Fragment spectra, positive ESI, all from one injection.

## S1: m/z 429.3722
m/z:165.0909, rel:100, label:C10H13O2+ / m/z:429.3725, rel:29, label:C29H49O2+ precursor / m/z:163.1115, rel:20, label:C11H15O+ / m/z:57.0708, rel:13, label:C4H9+ / m/z:205.1223, rel:13, label:C13H17O2+ / m/z:191.1062, rel:12 / m/z:71.0863, rel:11, label:C5H11+ / m/z:85.1019, rel:10, label:C6H13+ / m/z:177.0905, rel:10 / m/z:219.1374, rel:8 / m/z:149.0958, rel:7, label:C10H13O+ / m/z:175.1113, rel:5, label:C12H15O+ / m/z:95.0860, rel:5, label:C7H11+ / m/z:59.0612, rel:4 / m/z:233.1533, rel:4, label:C15H21O2+ (C14H28 lost) / m/z:81.0705, rel:4 / m/z:109.1014, rel:3 / m/z:201.1273, rel:3 / m/z:247.1684, rel:3 / m/z:401.3408, rel:3 / m/z:69.0705, rel:3 / m/z:261.1855, rel:3
Assignment: Composition C29H49O2+; not identified further. Class: Prenol lipids. Estimated probability 0.99. tR 2.7 min. Energy setting: 30.

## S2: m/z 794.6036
m/z:184.0732, rel:100, label:C5H15NO4P+ / m/z:86.0970, rel:9, label:C5H12N+ / m/z:124.9999, rel:3
Assignment: Lipid: PC O-38:5 (C46H84NO7P, [M+H]+). tR 3.1 min. Energy setting: 30.

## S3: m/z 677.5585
m/z:184.0731, rel:100, label:C5H15NO4P+ / m/z:92.1019, rel:10 / m/z:59.0612, rel:8, label:C2H7N2+ / m/z:86.0970, rel:6, label:C5H12N+ / m/z:535.0303, rel:6 / m/z:576.3019, rel:4 / m/z:290.7037, rel:4
Assignment: SM 32:0;O2, C37H77N2O6P, [M+H]+; sphingomyelin by its class-specific fragments. tR 2.8 min. Energy setting: 30.

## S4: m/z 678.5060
m/z:184.0733, rel:100, label:C5H15NO4P+ / m/z:92.1002, rel:19 / m/z:92.1063, rel:12 / m/z:490.9825, rel:9 / m/z:185.0770, rel:9 / m/z:358.7352, rel:9 / m/z:191.8970, rel:8 / m/z:97.8949, rel:8 / m/z:92.9724, rel:8 / m/z:86.0967, rel:8, label:C5H12N+
Assignment: Fragments are those of a phosphatidylcholine. Mass fits PC 28:0, C36H72NO8P, as [M+H]+. tR 2.7 min. Energy setting: 30.

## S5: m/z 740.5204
m/z:313.2733, rel:100, label:C19H37O3+ / m/z:599.5029, rel:82, label:C39H67O4+ (C2H8NO4P lost) / m/z:95.0860, rel:40, label:C7H11+ / m/z:57.0708, rel:32, label:C4H9+ / m/z:81.0705, rel:32, label:C6H9+ / m/z:71.0863, rel:31, label:C5H11+ / m/z:91.0547, rel:25, label:C7H7+ / m/z:67.0550, rel:24, label:C5H7+ / m/z:119.0857, rel:24, label:C9H11+ / m/z:85.1018, rel:23, label:C6H13+ / m/z:109.1014, rel:19, label:C8H13+ / m/z:83.0862, rel:18, label:C6H11+ / m/z:105.0703, rel:18, label:C8H9+ / m/z:79.0550, rel:17, label:C6H7+ / m/z:203.1793, rel:16, label:C15H23+ / m/z:133.1011, rel:16, label:C10H13+ / m/z:93.0703, rel:15, label:C7H9+ / m/z:69.0707, rel:13, label:C5H9+ / m/z:239.2371, rel:11, label:C16H31O+ / m/z:121.1010, rel:9, label:C9H13+ / m/z:330.2777, rel:9 / m/z:123.1171, rel:9, label:C9H15+
Assignment: Fragments are those of a phosphatidylethanolamine. Mass fits PE 36:4, C41H74NO8P, as [M+H]+. tR 2.9 min. Energy setting: 30.

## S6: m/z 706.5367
m/z:184.0731, rel:100, label:C5H15NO4P+ / m/z:86.0970, rel:7, label:C5H12N+ / m/z:124.9998, rel:3 / m/z:185.0772, rel:3 / m/z:186.0776, rel:2
Assignment: Level 3: PC 30:0 | C38H76NO8P | [M+H]+. tR 2.8 min. Energy setting: 30.

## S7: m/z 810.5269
m/z:184.0733, rel:100 / m/z:339.2890, rel:88, label:C21H39O3+ / m/z:625.5196, rel:85 / m/z:95.0860, rel:58, label:C7H11+ / m/z:81.0706, rel:41, label:C6H9+ / m/z:69.0706, rel:36, label:C5H9+ / m/z:109.1019, rel:31, label:C8H13+ / m/z:83.0864, rel:30, label:C6H11+ / m/z:67.0551, rel:27, label:C5H7+ / m/z:135.1172, rel:25, label:C10H15+ / m/z:91.0550, rel:25, label:C7H7+ / m/z:105.0705, rel:24, label:C8H9+ / m/z:93.0707, rel:24, label:C7H9+ / m/z:133.1018, rel:23, label:C10H13+ / m/z:121.1017, rel:22, label:C9H13+ / m/z:119.0861, rel:21, label:C9H11+ / m/z:79.0550, rel:18, label:C6H7+ / m/z:265.2522, rel:17 / m/z:97.1017, rel:17, label:C7H13+ / m/z:203.1789, rel:15 / m/z:131.0858, rel:14, label:C10H11+ / m/z:107.0858, rel:13, label:C8H11+
Assignment: Fragments are those of a phosphatidylserine. Mass fits PS 38:5, C44H76NO10P, as [M+H]+. Sum composition; the individual chains are not resolved. tR 2.7 min. Energy setting: 30.

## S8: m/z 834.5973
m/z:184.0732, rel:100, label:C5H15NO4P+ / m/z:86.0971, rel:9, label:C5H12N+ / m/z:125.0002, rel:3 / m/z:92.1051, rel:2
Assignment: Fragments are those of a phosphatidylcholine. Mass fits PC 40:6, C48H84NO8P, as [M+H]+. tR 2.9 min. Energy setting: 30.

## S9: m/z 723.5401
m/z:540.4749, rel:100, label:C34H63NNaO2+ (C5H14NO4P lost) / m/z:59.0612, rel:62, label:C2H7N2+ / m/z:664.4713, rel:39, label:C36H68NNaO6P+ (C3H9N lost) / m/z:86.0970, rel:32, label:C5H12N+ / m/z:146.9815, rel:21 / m/z:723.5316, rel:9 / m/z:716.1795, rel:8 / m/z:92.1038, rel:8 / m/z:515.0937, rel:7 / m/z:217.7878, rel:6
Assignment: Lipid SM 34:2;O2 (C39H77N2O6P, [M+Na]+); chains and positions are not fixed. Estimated probability 0.95. tR 2.7 min. Energy setting: 30.

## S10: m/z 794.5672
m/z:184.0731, rel:100, label:C5H15NO4P+ / m/z:86.0970, rel:9, label:C5H12N+ / m/z:92.1015, rel:6 / m/z:647.4673, rel:3 / m/z:672.2655, rel:3 / m/z:92.1068, rel:3 / m/z:213.2050, rel:3 / m/z:729.9499, rel:3 / m/z:750.0357, rel:3 / m/z:114.0275, rel:3
Assignment: Best ion formula, uncertain: C45H81NO8P+. Estimated probability 0.82. tR 2.9 min. Energy setting: 30.

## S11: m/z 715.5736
m/z:184.0732, rel:100, label:C5H15NO4P+ / m/z:92.1032, rel:22 / m/z:59.0612, rel:15, label:C2H7N2+ / m/z:86.0968, rel:11, label:C5H12N+ / m/z:392.0891, rel:10 / m/z:694.0545, rel:10 / m/z:349.8893, rel:10 / m/z:371.8962, rel:9 / m/z:155.1514, rel:9
Assignment: Fragments are those of a sphingomyelin. Mass fits SM 35:2;O2, C40H79N2O6P, as [M+H]+. Sum composition; the individual chains are not resolved. tR 2.8 min. Energy setting: 30.

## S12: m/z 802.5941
m/z:184.0732, rel:100, label:C5H15NO4P+ / m/z:86.0970, rel:7, label:C5H12N+ / m/z:92.1043, rel:4
Assignment: Lipid PC 36:2;O (C44H84NO9P, [M+H]+); chains and positions are not fixed. Estimated probability 0.92. tR 2.6 min. Energy setting: 30.

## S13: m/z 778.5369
m/z:184.0732, rel:100, label:C5H15NO4P+ / m/z:86.0970, rel:12, label:C5H12N+ / m/z:124.9995, rel:4, label:C2H6O4P+ / m/z:92.1003, rel:4 / m/z:60.0815, rel:3 / m/z:92.1061, rel:3 / m/z:462.2253, rel:2 / m/z:238.2741, rel:2 / m/z:315.3871, rel:2
Assignment: Fragments are those of a phosphatidylcholine. Mass fits PC 36:6, C44H76NO8P, as [M+H]+. tR 2.8 min. Energy setting: 30.

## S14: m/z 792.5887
m/z:184.0732, rel:100, label:C5H15NO4P+ / m/z:86.0970, rel:9, label:C5H12N+ / m/z:124.9997, rel:4, label:C2H6O4P+ / m/z:92.1030, rel:4 / m/z:651.5272, rel:2
Assignment: Lipid: PC O-38:6 (C46H82NO7P, [M+H]+). tR 3.0 min. Energy setting: 30.

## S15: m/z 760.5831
m/z:184.0731, rel:100, label:C5H15NO4P+ / m/z:86.0970, rel:8, label:C5H12N+ / m/z:124.9998, rel:3
Assignment: C42H83NO8P+; most likely C42H82NO8P as [M+H]+. No structure assigned. Class: Glycerophospholipids. Estimated probability 0.94. tR 3.0 min. Energy setting: 30.

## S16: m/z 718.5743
m/z:184.0732, rel:100, label:C5H15NO4P+ / m/z:86.0969, rel:8, label:C5H12N+ / m/z:577.5104, rel:5 / m/z:92.1005, rel:5 / m/z:125.0001, rel:4 / m/z:92.1063, rel:3 / m/z:60.0816, rel:2 / m/z:545.5823, rel:2
Assignment: ether phosphatidylcholine; PC O-32:1; C40H80NO7P; [M+H]+. tR 3.0 min. Energy setting: 30.

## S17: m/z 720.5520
m/z:184.0732, rel:100, label:C5H15NO4P+ / m/z:92.1035, rel:8 / m/z:86.0969, rel:6, label:C5H12N+ / m/z:124.9999, rel:3 / m/z:443.9615, rel:2
Assignment: [M+H]+ of PC 31:0, C39H78NO8P (rule-based lipid annotation). tR 2.9 min. Energy setting: 30.

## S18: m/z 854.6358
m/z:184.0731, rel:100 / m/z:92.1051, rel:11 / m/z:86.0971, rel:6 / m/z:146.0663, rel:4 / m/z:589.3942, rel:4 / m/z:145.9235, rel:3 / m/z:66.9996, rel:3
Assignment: No annotation. tR 3.0 min. Energy setting: 30.

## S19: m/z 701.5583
m/z:184.0731, rel:100, label:C5H15NO4P+ / m/z:86.0970, rel:8, label:C5H12N+ / m/z:124.9998, rel:4
Assignment: sphingomyelin; SM 34:2;O2; C39H77N2O6P; [M+H]+. tR 2.7 min. Energy setting: 30.

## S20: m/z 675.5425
m/z:184.0731, rel:100, label:C5H15NO4P+ / m/z:86.0970, rel:8, label:C5H12N+ / m/z:124.9998, rel:4
Assignment: SM 32:1;O2, C37H75N2O6P, [M+H]+; sphingomyelin by its class-specific fragments. tR 2.7 min. Energy setting: 30.

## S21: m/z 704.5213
m/z:184.0731, rel:100, label:C5H15NO4P+ / m/z:185.0768, rel:10 / m/z:92.1017, rel:8 / m/z:86.0969, rel:8, label:C5H12N+ / m/z:186.0782, rel:3 / m/z:571.5120, rel:3 / m/z:647.5461, rel:3 / m/z:105.9874, rel:3
Assignment: phosphatidylcholine; PC 30:1; C38H74NO8P; [M+H]+. tR 2.7 min. Energy setting: 30.

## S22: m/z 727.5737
m/z:184.0731, rel:100, label:C5H15NO4P+ / m/z:92.1005, rel:14 / m/z:92.1068, rel:8 / m/z:86.0970, rel:6, label:C5H12N+ / m/z:59.0612, rel:4, label:C2H7N2+ / m/z:537.2153, rel:4 / m/z:637.4160, rel:4 / m/z:310.3334, rel:4 / m/z:708.2595, rel:4 / m/z:326.2032, rel:4 / m/z:178.1547, rel:4 / m/z:333.7452, rel:4 / m/z:228.9025, rel:3
Assignment: Level 3: SM 36:3;O2 | C41H79N2O6P | [M+H]+. Sum composition; the individual chains are not resolved. tR 2.8 min. Energy setting: 30.

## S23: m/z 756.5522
m/z:184.0731, rel:100, label:C5H15NO4P+ / m/z:86.0972, rel:5, label:C5H12N+ / m/z:427.8275, rel:3 / m/z:230.9915, rel:3 / m/z:437.6674, rel:3
Assignment: Lipid: PC 34:3 (C42H78NO8P, [M+H]+). Only the total of carbons and double bonds is known. tR 2.9 min. Energy setting: 30.

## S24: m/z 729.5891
m/z:184.0731, rel:100, label:C5H15NO4P+ / m/z:86.0970, rel:8, label:C5H12N+ / m/z:124.9999, rel:3
Assignment: sphingomyelin; SM 36:2;O2; C41H81N2O6P; [M+H]+. tR 2.9 min. Energy setting: 30.

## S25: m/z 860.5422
m/z:184.0735, rel:100, label:C5H15NO4P+ / m/z:92.1043, rel:72 / m/z:675.5298, rel:66 / m/z:81.0705, rel:60, label:C6H9+ / m/z:93.0703, rel:51, label:C7H9+ / m/z:91.0547, rel:45, label:C7H7+ / m/z:133.1010, rel:41, label:C10H13+ / m/z:95.0858, rel:39, label:C7H11+ / m/z:67.0547, rel:36, label:C5H7+ / m/z:203.1796, rel:35, label:C15H23+ / m/z:119.0854, rel:30, label:C9H11+ / m/z:105.0704, rel:29, label:C8H9+ / m/z:155.0115, rel:28, label:C3H8O5P+ / m/z:360.0731, rel:28 / m/z:117.0700, rel:25, label:C9H9+ / m/z:217.7621, rel:24
Assignment: Lipid PS 42:8 (C48H78NO10P, [M+H]+); chains and positions are not fixed. Estimated probability 0.94. tR 2.7 min. Energy setting: 30.

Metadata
Source: Homo sapiens
Mass spectrometer: Thermo Q Exactive Orbitrap
Study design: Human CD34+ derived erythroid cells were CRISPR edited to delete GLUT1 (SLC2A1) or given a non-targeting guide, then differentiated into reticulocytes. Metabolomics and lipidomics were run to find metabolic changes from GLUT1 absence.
Sample: material: cultured CD34+-derived reticulocytes; extract: MeOH:MeCN:H2O (5:3:2); method: lipidomics, positive mode
Project: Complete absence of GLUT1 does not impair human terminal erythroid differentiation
